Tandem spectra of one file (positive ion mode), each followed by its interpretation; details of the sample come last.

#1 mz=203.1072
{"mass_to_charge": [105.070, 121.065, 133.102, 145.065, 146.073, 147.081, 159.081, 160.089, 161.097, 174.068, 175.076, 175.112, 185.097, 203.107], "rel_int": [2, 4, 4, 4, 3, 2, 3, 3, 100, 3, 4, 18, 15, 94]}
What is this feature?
Ion formula C13H15O2+; adduct and structure open. (p = 1.00). RT 14.3 min.
Assigned peaks: 203.107 precursor; 185.097 C13H13O+ (H2O lost); 175.112 C12H15O+ (CO lost); 161.097 C11H13O+ (C2H2O lost); 145.065 C10H9O+ (C3H6O lost); 121.065 C8H9O+ (C5H6O lost)

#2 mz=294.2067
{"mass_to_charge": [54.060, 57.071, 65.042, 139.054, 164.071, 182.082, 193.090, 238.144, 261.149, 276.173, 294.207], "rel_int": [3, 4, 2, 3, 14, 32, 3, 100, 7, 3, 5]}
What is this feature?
Ion C17H28NO3+, likely [M+H]+ of C17H27NO3; structure open. (p = 0.98). RT 14.3 min.
Assigned peaks: 294.207 precursor; 238.144 C13H20NO3+ (C4H8 lost); 182.082 C9H12NO3+; 164.071 C9H10NO2+; 57.071 C4H9+

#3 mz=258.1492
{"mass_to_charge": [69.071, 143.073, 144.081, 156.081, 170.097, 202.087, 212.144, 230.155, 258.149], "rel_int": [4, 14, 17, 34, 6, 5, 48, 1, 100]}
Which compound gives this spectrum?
Ion C16H20NO2+, likely [M+H]+ of C16H19NO2; structure open. Class: Carboxylic acids and derivatives. (p = 0.99). RT 14.3 min.
Structure candidates for C16H19NO2 [M+H]+, most likely first: 4-methyl-2-(naphthalen-2-ylamino)pentanoic acid, CC(C)CC(Nc1ccc2ccccc2c1)C(=O)O, p=16%; something else, p=84%
Assigned peaks: 258.149 precursor; 212.144 C15H18N+ (CH2O2 lost); 202.087 C12H12NO2+ (C4H8 lost); 170.097 C12H12N+ (C4H8O2 lost); 156.081 C11H10N+; 144.081 C10H10N+; 143.073 C10H9N+•; 69.071 C5H9+

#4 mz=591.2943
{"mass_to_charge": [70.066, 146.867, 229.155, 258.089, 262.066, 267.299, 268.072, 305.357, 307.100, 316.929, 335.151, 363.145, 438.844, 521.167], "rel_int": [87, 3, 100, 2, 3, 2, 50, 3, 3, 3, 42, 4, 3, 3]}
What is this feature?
Unassigned. RT 14.3 min.

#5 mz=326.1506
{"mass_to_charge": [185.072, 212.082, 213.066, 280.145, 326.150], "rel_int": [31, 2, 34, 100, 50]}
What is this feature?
Ion C18H20N3O3+, likely [M+H]+ of C18H19N3O3; structure open. (p = 1.00). RT 14.4 min.
Structure candidates for C18H19N3O3 [M+H]+, most likely first: CCC(C)C(NC(=O)c1cc2c(cn1)[nH]c1ccccc12)C(=O)O, p=5%; CC(C)CC(NC(=O)c1nccc2c1[nH]c1ccccc12)C(=O)O (in silico), p=4%; CC(C)CC(NC(=O)c1cc2c(cn1)[nH]c1ccccc12)C(=O)O, p=3%; something else, p=88%
Assigned peaks: 326.150 precursor; 280.145 C17H18N3O+ (CH2O2 lost); 213.066 C12H9N2O2+; 185.072 C11H9N2O+

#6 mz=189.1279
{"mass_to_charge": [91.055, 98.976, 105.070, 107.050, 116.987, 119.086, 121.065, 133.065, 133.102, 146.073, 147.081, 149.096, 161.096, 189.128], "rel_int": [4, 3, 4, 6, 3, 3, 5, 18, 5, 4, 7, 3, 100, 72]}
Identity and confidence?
Ion formula C13H17O+; adduct and structure open. (p = 1.00). RT 14.4 min.
Assigned peaks: 189.128 precursor; 161.096 C11H13O+ (C2H4 lost); 147.081 C10H11O+ (C3H6 lost); 133.102 C10H13+ (C3H4O lost); 133.065 C9H9O+ (C4H8 lost); 121.065 C8H9O+ (C5H8 lost); 107.050 C7H7O+ (C6H10 lost)

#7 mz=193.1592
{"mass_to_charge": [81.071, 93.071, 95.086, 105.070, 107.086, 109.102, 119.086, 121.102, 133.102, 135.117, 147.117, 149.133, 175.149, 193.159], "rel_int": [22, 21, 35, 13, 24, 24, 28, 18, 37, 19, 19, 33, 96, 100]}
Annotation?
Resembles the [M+H-2H2O]+ spectrum of 12-Hydroxy lauric acid (O=C(O)CCCCCCCCCCCO, m/z 181.1587); the precursor differs by +C. Ion formula C13H21O+. RT 14.4 min.
Assigned peaks: 193.159 precursor; 175.149 C13H19+ (H2O lost); 149.133 C11H17+ (C2H4O lost); 147.117 C11H15+ (C2H6O lost); 135.117 C10H15+ (C3H6O lost); 133.102 C10H13+ (C3H8O lost); 121.102 C9H13+ (C4H8O lost); 119.086 C9H11+ (C4H10O lost); 109.102 C8H13+ (C5H8O lost); 107.086 C8H11+ (C5H10O lost); 105.070 C8H9+ (C5H12O lost); 95.086 C7H11+ (C6H10O lost); 93.071 C7H9+; 81.071 C6H9+

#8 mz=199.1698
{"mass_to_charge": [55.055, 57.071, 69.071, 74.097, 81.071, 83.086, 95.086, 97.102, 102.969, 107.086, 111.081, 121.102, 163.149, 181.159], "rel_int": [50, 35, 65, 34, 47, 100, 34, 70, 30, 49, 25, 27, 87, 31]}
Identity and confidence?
Ion formula C12H23O2+; adduct and structure open. (p = 1.00). RT 14.4 min.
Structure candidates, most likely first: 5-Dodecanolide, CCCCCCCC1CCCC(=O)O1 as [M+H]+, p=30%; 3-hydroxylauric acid, CCCCCCCCCC(O)CC(=O)O as [M+H-H2O]+, p=3%; something else, p=67%
Assigned peaks: 181.159 C12H21O+ (H2O lost); 163.149 C12H19+ (2 H2O lost); 121.102 C9H13+ (C3H10O2 lost); 111.081 C7H11O+ (C5H12O lost); 107.086 C8H11+ (C4H12O2 lost); 97.102 C7H13+; 95.086 C7H11+; 83.086 C6H11+; 81.071 C6H9+; 69.071 C5H9+; 57.071 C4H9+; 55.055 C4H7+

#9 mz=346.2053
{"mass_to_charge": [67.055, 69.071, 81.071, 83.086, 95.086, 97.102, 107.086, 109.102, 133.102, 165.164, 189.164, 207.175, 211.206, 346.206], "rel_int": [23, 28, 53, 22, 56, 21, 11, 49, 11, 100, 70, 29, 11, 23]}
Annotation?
Ion formula C17H32NO4S+; adduct and structure open. (p = 0.97). RT 14.4 min.
Assigned peaks: 346.206 precursor; 211.206 C14H27O+; 207.175 C14H23O+; 189.164 C14H21+; 165.164 C12H21+; 133.102 C10H13+; 109.102 C8H13+; 107.086 C8H11+; 97.102 C7H13+; 95.086 C7H11+; 83.086 C6H11+; 81.071 C6H9+; 69.071 C5H9+; 67.055 C5H7+

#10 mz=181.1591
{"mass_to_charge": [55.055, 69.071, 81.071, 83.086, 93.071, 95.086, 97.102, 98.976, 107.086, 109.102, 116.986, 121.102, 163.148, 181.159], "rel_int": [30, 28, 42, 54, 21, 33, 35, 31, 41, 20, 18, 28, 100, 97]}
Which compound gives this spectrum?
Ion formula C12H21O+; adduct and structure open. (p = 1.00). RT 14.5 min.
Assigned peaks: 181.159 precursor; 163.148 C12H19+ (H2O lost); 121.102 C9H13+ (C3H8O lost); 109.102 C8H13+ (C4H8O lost); 107.086 C8H11+ (C4H10O lost); 97.102 C7H13+ (C5H8O lost); 95.086 C7H11+ (C5H10O lost); 93.071 C7H9+ (C5H12O lost); 83.086 C6H11+ (C6H10O lost); 81.071 C6H9+; 69.071 C5H9+; 55.055 C4H7+

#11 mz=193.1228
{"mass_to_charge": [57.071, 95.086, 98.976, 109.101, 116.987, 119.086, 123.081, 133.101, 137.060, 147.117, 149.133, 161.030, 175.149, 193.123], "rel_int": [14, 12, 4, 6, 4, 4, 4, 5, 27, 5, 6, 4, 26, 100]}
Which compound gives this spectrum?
Ion formula C12H17O2+; adduct and structure open. Possibly formed in the source. (p = 1.00). RT 14.5 min.
Assigned peaks: 193.123 precursor; 149.133 C11H17+ (CO2 lost); 147.117 C11H15+ (CH2O2 lost); 137.060 C8H9O2+ (C4H8 lost); 133.101 C10H13+ (C2H4O2 lost); 123.081 C8H11O+ (C4H6O lost); 119.086 C9H11+ (C3H6O2 lost); 109.101 C8H13+ (C4H4O2 lost); 95.086 C7H11+ (C5H6O2 lost); 57.071 C4H9+

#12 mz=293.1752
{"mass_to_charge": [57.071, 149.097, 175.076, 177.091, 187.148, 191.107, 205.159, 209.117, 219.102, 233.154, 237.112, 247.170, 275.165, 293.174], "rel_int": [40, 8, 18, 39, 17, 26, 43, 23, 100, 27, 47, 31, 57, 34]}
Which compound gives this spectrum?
Ion formula C17H25O4+; adduct and structure open. (p = 0.97). RT 14.6 min.
Assigned peaks: 293.174 precursor; 275.165 C17H23O3+ (H2O lost); 247.170 C16H23O2+ (CH2O2 lost); 237.112 C13H17O4+ (C4H8 lost); 233.154 C15H21O2+ (C2H4O2 lost); 219.102 C13H15O3+ (C4H10O lost); 209.117 C12H17O3+ (C5H8O lost); 205.159 C14H21O+ (C3H4O3 lost); 191.107 C12H15O2+; 187.148 C14H19+; 177.091 C11H13O2+; 175.076 C11H11O2+; 149.097 C10H13O+; 57.071 C4H9+

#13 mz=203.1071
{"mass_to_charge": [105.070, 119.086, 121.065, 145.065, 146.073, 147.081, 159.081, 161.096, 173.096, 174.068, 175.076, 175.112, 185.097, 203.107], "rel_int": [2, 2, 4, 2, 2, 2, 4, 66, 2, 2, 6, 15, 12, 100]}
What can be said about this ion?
Ion formula C13H15O2+; adduct and structure open. (p = 0.97). RT 14.6 min.
Assigned peaks: 203.107 precursor; 185.097 C13H13O+ (H2O lost); 175.112 C12H15O+ (CO lost); 175.076 C11H11O2+ (C2H4 lost); 161.096 C11H13O+ (C2H2O lost); 159.081 C11H11O+ (C2H4O lost); 121.065 C8H9O+ (C5H6O lost)

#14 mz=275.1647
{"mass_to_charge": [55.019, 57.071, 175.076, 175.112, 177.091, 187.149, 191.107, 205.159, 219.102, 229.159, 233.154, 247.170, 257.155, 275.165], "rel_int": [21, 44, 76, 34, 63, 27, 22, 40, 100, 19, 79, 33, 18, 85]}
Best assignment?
Ion formula C17H23O3+; adduct and structure open. (p = 0.99). RT 14.6 min.
Assigned peaks: 275.165 precursor; 257.155 C17H21O2+ (H2O lost); 247.170 C16H23O2+ (CO lost); 233.154 C15H21O2+ (C2H2O lost); 229.159 C16H21O+ (CH2O2 lost); 219.102 C13H15O3+ (C4H8 lost); 205.159 C14H21O+ (C3H2O2 lost); 191.107 C12H15O2+ (C5H8O lost); 187.149 C14H19+ (C3H4O3 lost); 177.091 C11H13O2+ (C6H10O lost); 175.112 C12H15O+; 175.076 C11H11O2+; 57.071 C4H9+; 55.019 C3H3O+

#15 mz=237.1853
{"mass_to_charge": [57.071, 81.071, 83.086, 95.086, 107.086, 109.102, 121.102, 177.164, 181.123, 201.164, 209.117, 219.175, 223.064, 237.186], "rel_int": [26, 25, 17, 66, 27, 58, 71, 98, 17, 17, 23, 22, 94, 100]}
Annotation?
Ion formula C15H25O2+; adduct and structure open. (p = 1.00). RT 14.7 min.
Assigned peaks: 237.186 precursor; 219.175 C15H23O+ (H2O lost); 201.164 C15H21+ (2 H2O lost); 181.123 C11H17O2+ (C4H8 lost); 177.164 C13H21+ (C2H4O2 lost); 121.102 C9H13+; 109.102 C8H13+; 107.086 C8H11+; 95.086 C7H11+; 83.086 C6H11+; 81.071 C6H9+; 57.071 C4H9+

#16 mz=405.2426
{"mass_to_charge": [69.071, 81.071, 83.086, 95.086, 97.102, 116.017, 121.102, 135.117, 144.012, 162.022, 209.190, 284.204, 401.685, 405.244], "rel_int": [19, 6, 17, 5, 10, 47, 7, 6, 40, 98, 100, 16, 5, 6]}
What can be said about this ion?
Best ion formula, uncertain: C19H37N2O5S+. Class: Carboxylic acids and derivatives. (p = 0.69). RT 14.7 min.
Structure candidates for C19H36N2O5S [M+H]+, most likely first: CCCCCCCCCCCC(O)CC(=O)NC(CS)C(=O)NCC(=O)O (in silico), p=16%; something else, p=84%
Assigned peaks: 405.244 precursor; 209.190 C14H25O+; 162.022 C5H8NO3S+; 144.012 C5H6NO2S+; 135.117 C10H15+; 121.102 C9H13+; 116.017 C4H6NOS+; 97.102 C7H13+; 95.086 C7H11+; 83.086 C6H11+; 81.071 C6H9+; 69.071 C5H9+

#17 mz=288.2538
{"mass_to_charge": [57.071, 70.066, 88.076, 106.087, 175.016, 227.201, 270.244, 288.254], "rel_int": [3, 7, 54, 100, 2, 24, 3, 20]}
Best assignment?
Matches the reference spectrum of Lauryl diethanolamide. Formula C16H33NO3, ion [M+H]+, structure CCCCCCCCCCCC(=O)N(CCO)CCO. Chain isomers are possible. RT 14.7 min.
Assigned peaks: 288.254 precursor; 270.244 C16H32NO2+ (H2O lost); 227.201 C14H27O2+ (C2H7NO lost); 106.087 C4H12NO2+; 88.076 C4H10NO+; 70.066 C4H8N+

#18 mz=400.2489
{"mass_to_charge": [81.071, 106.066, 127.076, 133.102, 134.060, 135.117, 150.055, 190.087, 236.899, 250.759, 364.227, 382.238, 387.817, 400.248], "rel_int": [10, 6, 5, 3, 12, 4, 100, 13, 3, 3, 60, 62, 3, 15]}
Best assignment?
Ion formula C24H34NO4+; adduct and structure open. (p = 0.99). RT 14.8 min.
Assigned peaks: 400.248 precursor; 382.238 C24H32NO3+ (H2O lost); 364.227 C24H30NO2+ (2 H2O lost); 190.087 C11H12NO2+; 150.055 C8H8NO2+; 135.117 C10H15+; 134.060 C8H8NO+; 127.076 C7H11O2+; 106.066 C7H8N+; 81.071 C6H9+

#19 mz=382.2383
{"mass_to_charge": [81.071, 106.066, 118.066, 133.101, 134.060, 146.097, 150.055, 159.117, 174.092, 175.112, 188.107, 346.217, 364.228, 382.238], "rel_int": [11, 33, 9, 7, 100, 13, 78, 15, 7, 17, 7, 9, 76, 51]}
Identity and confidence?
Ion formula C24H32NO3+; adduct and structure open. (p = 0.99). RT 14.8 min.
Assigned peaks: 382.238 precursor; 364.228 C24H30NO2+ (H2O lost); 188.107 C12H14NO+; 175.112 C12H15O+; 174.092 C11H12NO+; 159.117 C12H15+; 150.055 C8H8NO2+; 146.097 C10H12N+; 134.060 C8H8NO+; 133.101 C10H13+; 118.066 C8H8N+; 106.066 C7H8N+; 81.071 C6H9+

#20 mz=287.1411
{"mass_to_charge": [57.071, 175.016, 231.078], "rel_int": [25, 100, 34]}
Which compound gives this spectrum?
Ion C14H24O4P+, likely [M+H]+ of C14H23O4P; structure open. (p = 0.99). RT 14.8 min.
Structure candidates for C14H23O4P [M+H]+, most likely first: (2,4-ditert-butylphenyl) dihydrogen phosphate, CC(C)(C)c1ccc(OP(=O)(O)O)c(C(C)(C)C)c1, p=30%; (3,5-ditert-butylphenyl) dihydrogen phosphate, CC(C)(C)c1cc(OP(=O)(O)O)cc(C(C)(C)C)c1, p=20%; something else, p=50%
Assigned peaks: 231.078 C10H16O4P+ (C4H8 lost); 175.016 C6H8O4P+; 57.071 C4H9+

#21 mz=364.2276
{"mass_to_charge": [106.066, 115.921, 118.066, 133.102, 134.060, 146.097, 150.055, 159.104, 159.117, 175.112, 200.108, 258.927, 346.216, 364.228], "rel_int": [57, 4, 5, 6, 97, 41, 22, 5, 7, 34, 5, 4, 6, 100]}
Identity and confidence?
Ion formula C24H30NO2+; adduct and structure open. (p = 0.99). RT 14.8 min.
Assigned peaks: 364.228 precursor; 200.108 C13H14NO+; 175.112 C12H15O+; 159.117 C12H15+; 150.055 C8H8NO2+; 146.097 C10H12N+; 134.060 C8H8NO+; 133.102 C10H13+; 118.066 C8H8N+; 106.066 C7H8N+

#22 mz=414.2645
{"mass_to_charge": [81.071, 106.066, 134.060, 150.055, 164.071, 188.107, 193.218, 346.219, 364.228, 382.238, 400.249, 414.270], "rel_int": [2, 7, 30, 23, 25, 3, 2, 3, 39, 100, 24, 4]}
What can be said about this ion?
Ion formula C25H36NO4+; adduct and structure open. (p = 0.99). RT 14.8 min.
Assigned peaks: 414.270 precursor; 400.249 C24H34NO4+ (CH2 lost); 382.238 C24H32NO3+ (CH4O lost); 364.228 C24H30NO2+ (CH6O2 lost); 164.071 C9H10NO2+; 150.055 C8H8NO2+; 134.060 C8H8NO+; 106.066 C7H8N+

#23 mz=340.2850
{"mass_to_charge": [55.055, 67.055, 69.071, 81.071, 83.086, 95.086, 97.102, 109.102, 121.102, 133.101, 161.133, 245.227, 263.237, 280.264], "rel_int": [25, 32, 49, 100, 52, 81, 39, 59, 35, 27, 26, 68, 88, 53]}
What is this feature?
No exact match. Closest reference: Neodihydroprotolichesterinic acid, CC1C(=O)OC(CCCCCCCCCC(C)(C)C)C1C(=O)O ([M+CH3CN+H]+ 368.2795), shifted by -27.9949 (-CO). So [M+CH3CN+H]+ of C18H34O3. The formula is firmer than the structure. RT 14.9 min.
Assigned peaks: 263.237 C18H31O+ (C2H7NO2 lost); 245.227 C18H29+ (C2H9NO3 lost); 161.133 C12H17+; 133.101 C10H13+; 121.102 C9H13+; 109.102 C8H13+; 97.102 C7H13+; 95.086 C7H11+; 83.086 C6H11+; 81.071 C6H9+; 69.071 C5H9+; 67.055 C5H7+; 55.055 C4H7+

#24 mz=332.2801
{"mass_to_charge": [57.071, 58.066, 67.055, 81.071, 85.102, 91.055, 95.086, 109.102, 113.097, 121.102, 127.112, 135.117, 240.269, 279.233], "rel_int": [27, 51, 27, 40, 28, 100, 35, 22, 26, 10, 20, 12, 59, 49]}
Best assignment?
Ion formula C18H38NO4+; adduct and structure open. (p = 0.97). RT 14.9 min.
Assigned peaks: 279.233 C18H31O2+ (2 H2O + NH3 lost); 240.269 C16H34N+ (C2H4O4 lost); 135.117 C10H15+; 127.112 C8H15O+; 121.102 C9H13+; 113.097 C7H13O+; 109.102 C8H13+; 95.086 C7H11+; 91.055 C7H7+; 85.102 C6H13+; 81.071 C6H9+; 67.055 C5H7+; 57.071 C4H9+

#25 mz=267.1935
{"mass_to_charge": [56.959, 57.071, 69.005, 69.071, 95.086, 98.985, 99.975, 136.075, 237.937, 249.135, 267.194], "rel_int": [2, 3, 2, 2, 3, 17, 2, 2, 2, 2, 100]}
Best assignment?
Unassigned. RT 14.9 min.

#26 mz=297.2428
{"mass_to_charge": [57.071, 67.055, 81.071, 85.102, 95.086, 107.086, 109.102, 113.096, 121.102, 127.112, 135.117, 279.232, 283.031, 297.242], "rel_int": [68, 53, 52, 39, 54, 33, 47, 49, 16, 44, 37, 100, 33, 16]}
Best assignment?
Ion formula C18H33O3+; adduct and structure open. (p = 1.00). RT 14.9 min.
Assigned peaks: 297.242 precursor; 279.232 C18H31O2+ (H2O lost); 135.117 C10H15+; 127.112 C8H15O+; 121.102 C9H13+; 113.096 C7H13O+; 109.102 C8H13+; 107.086 C8H11+; 95.086 C7H11+; 85.102 C6H13+; 81.071 C6H9+; 67.055 C5H7+; 57.071 C4H9+

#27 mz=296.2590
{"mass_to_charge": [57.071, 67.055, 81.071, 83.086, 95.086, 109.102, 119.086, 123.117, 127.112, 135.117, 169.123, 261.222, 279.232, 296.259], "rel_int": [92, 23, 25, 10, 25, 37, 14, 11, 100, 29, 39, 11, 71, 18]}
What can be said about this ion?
Ion formula C18H34NO2+; adduct and structure open. (p = 0.99). RT 15.0 min.
Assigned peaks: 296.259 precursor; 279.232 C18H31O2+ (NH3 lost); 261.222 C18H29O+ (H2O + NH3 lost); 169.123 C10H17O2+; 135.117 C10H15+; 127.112 C8H15O+; 123.117 C9H15+; 119.086 C9H11+; 109.102 C8H13+; 95.086 C7H11+; 83.086 C6H11+; 81.071 C6H9+; 67.055 C5H7+; 57.071 C4H9+

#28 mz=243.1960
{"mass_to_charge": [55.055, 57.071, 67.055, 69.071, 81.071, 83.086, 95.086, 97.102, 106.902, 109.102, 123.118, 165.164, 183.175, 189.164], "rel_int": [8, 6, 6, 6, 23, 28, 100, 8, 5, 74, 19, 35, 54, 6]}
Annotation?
Ion formula C14H27O3+; adduct and structure open. (p = 1.00). RT 15.0 min.
Structure candidates for C14H26O3 [M+H]+, most likely first: [(Z)-12-hydroxydodec-9-enyl] acetate, CC(=O)OCCCCCCCCC=CCCO, p=15%; something else, p=85%
Assigned peaks: 189.164 C14H21+ (3 H2O lost); 183.175 C12H23O+ (C2H4O2 lost); 165.164 C12H21+ (C2H6O3 lost); 123.118 C9H15+; 109.102 C8H13+; 97.102 C7H13+; 95.086 C7H11+; 83.086 C6H11+; 81.071 C6H9+; 69.071 C5H9+; 67.055 C5H7+; 57.071 C4H9+; 55.055 C4H7+

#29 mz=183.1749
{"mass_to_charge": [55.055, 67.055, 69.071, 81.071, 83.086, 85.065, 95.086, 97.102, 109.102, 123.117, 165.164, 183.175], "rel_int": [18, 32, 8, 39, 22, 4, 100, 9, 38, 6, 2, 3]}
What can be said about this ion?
Ion formula C12H23O+; adduct and structure open. (p = 1.00) Possibly an in-source product of scan 28. RT 15.0 min.
Assigned peaks: 183.175 precursor; 123.117 C9H15+ (C3H8O lost); 109.102 C8H13+ (C4H10O lost); 97.102 C7H13+ (C5H10O lost); 95.086 C7H11+ (C5H12O lost); 85.065 C5H9O+ (C7H14 lost); 83.086 C6H11+; 81.071 C6H9+; 69.071 C5H9+; 67.055 C5H7+; 55.055 C4H7+

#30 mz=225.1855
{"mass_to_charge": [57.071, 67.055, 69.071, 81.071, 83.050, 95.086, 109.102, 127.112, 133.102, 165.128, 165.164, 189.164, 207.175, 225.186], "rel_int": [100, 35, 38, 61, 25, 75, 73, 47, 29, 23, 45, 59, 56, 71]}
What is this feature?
Ion formula C14H25O2+; adduct and structure open. (p = 1.00). RT 15.0 min.
Assigned peaks: 225.186 precursor; 207.175 C14H23O+ (H2O lost); 189.164 C14H21+ (2 H2O lost); 165.164 C12H21+ (C2H4O2 lost); 165.128 C11H17O+ (C3H8O lost); 127.112 C8H15O+ (C6H10O lost); 109.102 C8H13+; 95.086 C7H11+; 83.050 C5H7O+; 81.071 C6H9+; 69.071 C5H9+; 67.055 C5H7+; 57.071 C4H9+

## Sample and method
Organism or sample type: Pseudomonas baetica
Acquired on: Q Exactive
Preparation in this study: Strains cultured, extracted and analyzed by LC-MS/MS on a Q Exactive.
Strain: 04-6(1)
Project: Tiny Earth JGI strains Batch 1
Accession: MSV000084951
